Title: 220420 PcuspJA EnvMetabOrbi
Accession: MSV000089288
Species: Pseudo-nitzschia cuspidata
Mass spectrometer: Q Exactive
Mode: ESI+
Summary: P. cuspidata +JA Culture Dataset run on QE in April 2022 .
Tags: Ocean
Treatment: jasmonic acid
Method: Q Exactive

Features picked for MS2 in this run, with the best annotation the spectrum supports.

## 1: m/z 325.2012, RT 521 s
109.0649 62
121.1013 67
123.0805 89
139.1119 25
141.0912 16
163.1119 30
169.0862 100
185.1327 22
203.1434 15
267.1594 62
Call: The ion is C18H29O5+.
Annotated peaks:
  109.0649 = C7H9O+
  139.1119 = C9H15O+
  141.0912 = C8H13O2+
  163.1119 = C11H15O+
  169.0862 = C9H13O3+
  203.1434 = C14H19O+
  267.1594 = C15H23O4+ loss of C3H6O

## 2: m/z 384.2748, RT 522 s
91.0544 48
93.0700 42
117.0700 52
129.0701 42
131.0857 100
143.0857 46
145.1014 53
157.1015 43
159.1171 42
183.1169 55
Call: The ion is C21H38NO5+.
Annotated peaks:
  91.0544 = C7H7+
  93.0700 = C7H9+
  117.0700 = C9H9+
  129.0701 = C10H9+
  131.0857 = C10H11+
  143.0857 = C11H11+
  145.1014 = C11H13+
  157.1015 = C12H13+
  159.1171 = C12H15+
  183.1169 = C14H15+

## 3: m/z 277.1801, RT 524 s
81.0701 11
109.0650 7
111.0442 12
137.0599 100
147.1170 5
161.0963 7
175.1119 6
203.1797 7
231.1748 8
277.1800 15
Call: The ion is C17H25O3+.
Annotated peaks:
  81.0701 = C6H9+
  109.0650 = C7H9O+
  111.0442 = C6H7O2+
  137.0599 = C8H9O2+
  147.1170 = C11H15+
  161.0963 = C11H13O+
  175.1119 = C12H15O+
  203.1797 = C15H23+ loss of C2H2O3
  231.1748 = C16H23O+ loss of CH2O2
  277.1800 = C17H25O3+ precursor

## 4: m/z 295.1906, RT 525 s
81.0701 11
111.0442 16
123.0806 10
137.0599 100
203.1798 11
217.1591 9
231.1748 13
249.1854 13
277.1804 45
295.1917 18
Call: Ion C17H27O4+, likely [M+H]+ of C17H26O4; structure open.
Annotated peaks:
  81.0701 = C6H9+
  111.0442 = C6H7O2+
  137.0599 = C8H9O2+
  203.1798 = C15H23+ loss of C2H4O4
  217.1591 = C15H21O+ loss of C2H6O3
  231.1748 = C16H23O+ loss of CH2O2 + H2O
  249.1854 = C16H25O2+ loss of CH2O2
  277.1804 = C17H25O3+ loss of H2O
  295.1917 = C17H27O4+ precursor

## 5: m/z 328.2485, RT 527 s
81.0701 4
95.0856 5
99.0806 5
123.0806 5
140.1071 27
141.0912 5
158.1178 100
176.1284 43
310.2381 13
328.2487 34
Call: [M+H]+ of C18H33NO4; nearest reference C1(C)CCCCCCCC(=O)NC(CC(C)C)C(O)CC(=O)O1, or a close isomer.
Annotated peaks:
  140.1071 = C8H14NO+
  158.1178 = C8H16NO2+
  176.1284 = C8H18NO3+
  310.2381 = C18H32NO3+ loss of H2O
  328.2487 = C18H34NO4+ precursor

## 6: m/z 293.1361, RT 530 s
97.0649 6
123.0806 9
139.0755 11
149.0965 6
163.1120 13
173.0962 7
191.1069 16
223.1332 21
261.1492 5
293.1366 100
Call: Ion C14H22NaO5+, likely [M+Na]+ of C14H22O5; structure open. Another ion of the same compound would help confirm this.
Annotated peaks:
  97.0649 = C6H9O+
  139.0755 = C8H11O2+
  149.0965 = C10H13O+
  163.1120 = C11H15O+
  173.0962 = C12H13O+
  191.1069 = C12H15O2+
  223.1332 = C13H19O3+ loss of CH3NaO2
  293.1366 = C14H22NaO5+ precursor

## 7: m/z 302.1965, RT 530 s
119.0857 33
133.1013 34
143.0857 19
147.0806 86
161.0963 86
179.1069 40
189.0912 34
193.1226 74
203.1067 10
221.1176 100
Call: Ion C15H28NO5+, likely [M+NH4]+ of C15H24O5; structure open.
Ranked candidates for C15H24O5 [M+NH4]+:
  methyl (5Z,8E)-8-acetyl-10,10-dimethoxydeca-5,8-dienoate, COC(=O)CCCC=CCC(=CC(OC)OC)C(C)=O 0.10
  other 0.90
Annotated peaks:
  119.0857 = C9H11+
  143.0857 = C11H11+
  147.0806 = C10H11O+
  161.0963 = C11H13O+
  189.0912 = C12H13O2+
  193.1226 = C12H17O2+
  203.1067 = C13H15O2+ loss of C2H13NO3
  221.1176 = C13H17O3+ loss of C2H11NO2

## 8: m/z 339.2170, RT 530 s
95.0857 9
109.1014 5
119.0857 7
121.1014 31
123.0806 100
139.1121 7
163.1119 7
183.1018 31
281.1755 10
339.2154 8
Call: The ion is C19H31O5+.
Annotated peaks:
  95.0857 = C7H11+
  109.1014 = C8H13+
  119.0857 = C9H11+
  139.1121 = C9H15O+
  163.1119 = C11H15O+
  183.1018 = C10H15O3+
  281.1755 = C16H25O4+ loss of C3H6O
  339.2154 = C19H31O5+ precursor

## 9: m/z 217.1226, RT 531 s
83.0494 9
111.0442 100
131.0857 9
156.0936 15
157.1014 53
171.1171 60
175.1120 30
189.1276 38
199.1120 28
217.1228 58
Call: The ion is C14H17O2+.
Annotated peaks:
  83.0494 = C5H7O+
  111.0442 = C6H7O2+
  131.0857 = C10H11+ loss of C4H6O2
  156.0936 = C12H12+•
  157.1014 = C12H13+ loss of C2H4O2
  171.1171 = C13H15+ loss of CH2O2
  175.1120 = C12H15O+ loss of C2H2O
  189.1276 = C13H17O+ loss of CO
  199.1120 = C14H15O+ loss of H2O
  217.1228 = C14H17O2+ precursor

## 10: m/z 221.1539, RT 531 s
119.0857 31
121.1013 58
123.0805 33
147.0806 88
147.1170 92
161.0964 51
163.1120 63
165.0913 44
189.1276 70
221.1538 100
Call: The ion is C14H21O2+.
Annotated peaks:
  119.0857 = C9H11+
  147.0806 = C10H11O+ loss of C4H10O
  147.1170 = C11H15+ loss of C3H6O2
  161.0964 = C11H13O+ loss of C3H8O
  163.1120 = C11H15O+ loss of C3H6O
  165.0913 = C10H13O2+ loss of C4H8
  189.1276 = C13H17O+ loss of CH4O
  221.1538 = C14H21O2+ precursor

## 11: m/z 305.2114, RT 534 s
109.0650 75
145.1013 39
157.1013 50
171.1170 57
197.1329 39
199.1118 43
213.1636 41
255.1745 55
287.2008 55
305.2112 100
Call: The ion is C19H29O3+.
Annotated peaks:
  109.0650 = C7H9O+
  145.1013 = C11H13+
  157.1013 = C12H13+
  171.1170 = C13H15+
  213.1636 = C16H21+ loss of C3H8O3
  255.1745 = C18H23O+ loss of CH6O2
  287.2008 = C19H27O2+ loss of H2O
  305.2112 = C19H29O3+ precursor

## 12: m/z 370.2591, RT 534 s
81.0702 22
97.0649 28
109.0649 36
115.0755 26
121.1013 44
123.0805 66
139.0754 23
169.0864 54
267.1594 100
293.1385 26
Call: Ion C20H36NO5+, likely [M+NH4]+ of C20H32O5; structure open.
Annotated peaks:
  81.0702 = C6H9+
  97.0649 = C6H9O+
  109.0649 = C7H9O+
  115.0755 = C6H11O2+
  139.0754 = C8H11O2+
  169.0864 = C9H13O3+
  267.1594 = C15H23O4+
